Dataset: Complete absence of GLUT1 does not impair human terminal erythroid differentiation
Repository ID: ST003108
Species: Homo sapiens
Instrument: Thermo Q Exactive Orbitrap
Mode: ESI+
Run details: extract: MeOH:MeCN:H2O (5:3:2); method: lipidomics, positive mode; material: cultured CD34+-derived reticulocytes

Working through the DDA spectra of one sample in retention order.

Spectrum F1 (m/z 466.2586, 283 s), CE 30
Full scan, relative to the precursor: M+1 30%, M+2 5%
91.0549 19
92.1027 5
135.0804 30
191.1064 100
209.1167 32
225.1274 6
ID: Ion C28H36NO5+, likely [M+NH4]+ of C28H32O5; structure open. Likely class: Benzene and substituted derivatives.
Candidates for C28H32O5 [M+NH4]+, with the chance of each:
  0.19 CC(C)(c1ccc(OCC(O)COCc2ccccc2)cc1)c1ccc(OCC2CO2)cc1 (in silico)
  0.81 none of these

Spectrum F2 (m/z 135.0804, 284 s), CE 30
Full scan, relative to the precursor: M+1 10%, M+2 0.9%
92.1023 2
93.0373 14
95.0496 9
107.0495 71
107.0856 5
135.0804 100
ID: The ion is C9H11O+. Likely class: Phenol ethers.

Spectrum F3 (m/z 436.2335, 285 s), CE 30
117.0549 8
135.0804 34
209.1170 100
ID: Ion C23H34NO7+, likely [M+NH4]+ of C23H30O7; structure open.
Candidates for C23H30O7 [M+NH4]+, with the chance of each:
  0.20 CC(=O)OCC(O)COc1ccc(C(C)(C)c2ccc(OCC(O)CO)cc2)cc1 (in silico)
  0.04 CC(=O)OC(CO)COc1ccc(C(C)(C)c2ccc(OCC(O)CO)cc2)cc1 (in silico)
  0.76 none of these

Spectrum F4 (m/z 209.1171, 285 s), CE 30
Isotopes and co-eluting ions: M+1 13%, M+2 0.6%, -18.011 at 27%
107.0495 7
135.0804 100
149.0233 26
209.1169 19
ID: The ion is C12H17O3+. Possibly formed in the source.

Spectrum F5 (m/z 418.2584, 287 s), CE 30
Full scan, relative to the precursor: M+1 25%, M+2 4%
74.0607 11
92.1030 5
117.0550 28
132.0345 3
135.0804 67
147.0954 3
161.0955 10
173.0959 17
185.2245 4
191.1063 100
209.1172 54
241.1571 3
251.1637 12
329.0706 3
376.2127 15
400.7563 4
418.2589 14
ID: Ion C24H36NO5+, likely [M+NH4]+ of C24H32O5; structure open.
Candidates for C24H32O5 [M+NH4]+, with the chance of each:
  0.27 CCCOCC(O)COc1ccc(C(C)(C)c2ccc(OCC3CO3)cc2)cc1
  0.16 CC(C)OCC(O)COc1ccc(C(C)(C)c2ccc(OCC3CO3)cc2)cc1 (in silico)
  0.57 none of these

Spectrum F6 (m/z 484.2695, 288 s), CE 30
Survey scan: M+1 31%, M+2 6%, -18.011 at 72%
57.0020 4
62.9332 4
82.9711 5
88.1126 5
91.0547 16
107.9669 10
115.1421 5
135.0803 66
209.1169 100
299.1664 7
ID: Ion C28H38NO6+, likely [M+NH4]+ of C28H34O6; structure open. Likely class: Benzene and substituted derivatives.
Candidates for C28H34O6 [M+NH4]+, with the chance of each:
  0.22 CC(C)(c1ccc(OCC(O)CO)cc1)c1ccc(OCC(O)COCc2ccccc2)cc1 (in silico)
  0.78 none of these

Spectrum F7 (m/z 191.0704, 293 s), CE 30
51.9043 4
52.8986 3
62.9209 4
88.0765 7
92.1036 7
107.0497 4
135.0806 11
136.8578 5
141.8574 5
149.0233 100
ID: The ion is C11H11O3+.
Candidates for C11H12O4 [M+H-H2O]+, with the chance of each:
  0.12 2-propoxycarbonylbenzoic acid, CCCOC(=O)c1ccccc1C(=O)O
  0.88 none of these

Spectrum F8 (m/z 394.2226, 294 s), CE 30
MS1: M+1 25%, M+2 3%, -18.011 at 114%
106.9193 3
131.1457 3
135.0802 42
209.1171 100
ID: Best structure, with high confidence: Bisphenol A bis(2,3-dihydroxypropyl) ether, CC(C)(c1ccc(OCC(O)CO)cc1)c1ccc(OCC(O)CO)cc1 (C21H28O6, [M+NH4]+). Likely class: Benzene and substituted derivatives.
Candidates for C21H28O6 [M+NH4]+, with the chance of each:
  0.91 Bisphenol A bis(2,3-dihydroxypropyl) ether, CC(C)(c1ccc(OCC(O)CO)cc1)c1ccc(OCC(O)CO)cc1
  0.09 none of these

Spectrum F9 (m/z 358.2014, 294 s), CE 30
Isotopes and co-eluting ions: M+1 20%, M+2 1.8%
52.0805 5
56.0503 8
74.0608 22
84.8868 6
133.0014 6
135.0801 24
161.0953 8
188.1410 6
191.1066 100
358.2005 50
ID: The ion is C21H28NO4+.

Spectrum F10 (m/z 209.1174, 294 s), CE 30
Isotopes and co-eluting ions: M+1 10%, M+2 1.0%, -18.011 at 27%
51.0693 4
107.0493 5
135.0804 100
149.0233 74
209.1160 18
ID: The ion is C12H17O3+. Possibly formed in the source.

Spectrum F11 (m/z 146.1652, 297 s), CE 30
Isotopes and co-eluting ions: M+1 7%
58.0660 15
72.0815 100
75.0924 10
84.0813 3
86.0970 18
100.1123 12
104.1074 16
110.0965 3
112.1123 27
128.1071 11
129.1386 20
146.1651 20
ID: [M+H]+ of C7H19N3: spermidine, NCCCCNCCCN, or an isomer much like it.
Candidates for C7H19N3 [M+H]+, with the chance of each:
  0.45 spermidine, NCCCCNCCCN
  0.55 none of these

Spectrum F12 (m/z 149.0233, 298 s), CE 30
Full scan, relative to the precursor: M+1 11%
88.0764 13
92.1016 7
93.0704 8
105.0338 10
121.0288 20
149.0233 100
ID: The ion is C8H5O3+.

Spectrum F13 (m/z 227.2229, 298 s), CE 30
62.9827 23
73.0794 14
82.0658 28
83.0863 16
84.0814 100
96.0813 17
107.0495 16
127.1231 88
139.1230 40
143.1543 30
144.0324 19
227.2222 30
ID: Ion C12H27N4+, likely [M+H]+ of C12H26N4; structure open.
Candidates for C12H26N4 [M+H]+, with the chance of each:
  0.28 1,5,9,13-tetrazacyclohexadec-13-ene, C1=NCCCNCCCNCCCNCC1
  0.06 2-[4-(1,3-diazinan-2-yl)butyl]-1,3-diazinane, C1CNC(CCCCC2NCCCN2)NC1
  0.05 1,4,8,11-tetrazabicyclo[6.6.2]hexadecane, C1CNCCN2CCCNCCN(C1)CC2
  0.03 1-[4-(1,3-diazinan-2-yl)butyl]-1,3-diazinane, C1CNC(CCCCN2CCCNC2)NC1
  0.58 none of these

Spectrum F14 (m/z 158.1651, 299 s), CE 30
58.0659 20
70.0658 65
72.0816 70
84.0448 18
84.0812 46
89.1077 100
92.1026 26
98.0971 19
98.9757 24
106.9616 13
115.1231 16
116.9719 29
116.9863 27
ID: Ion C8H20N3+, likely [M+H]+ of C8H19N3; structure open.
Candidates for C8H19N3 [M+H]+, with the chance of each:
  0.20 N'-[3-(aziridin-1-yl)propyl]propane-1,3-diamine, NCCCNCCCN1CC1
  0.12 NCC=CCNCCCCN (in silico)
  0.68 none of these

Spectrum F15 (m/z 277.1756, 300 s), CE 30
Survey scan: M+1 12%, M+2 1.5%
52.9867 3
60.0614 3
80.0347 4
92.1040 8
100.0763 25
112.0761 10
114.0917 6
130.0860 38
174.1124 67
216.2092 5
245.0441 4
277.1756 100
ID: Best ion formula, uncertain: C12H25N2O5+.
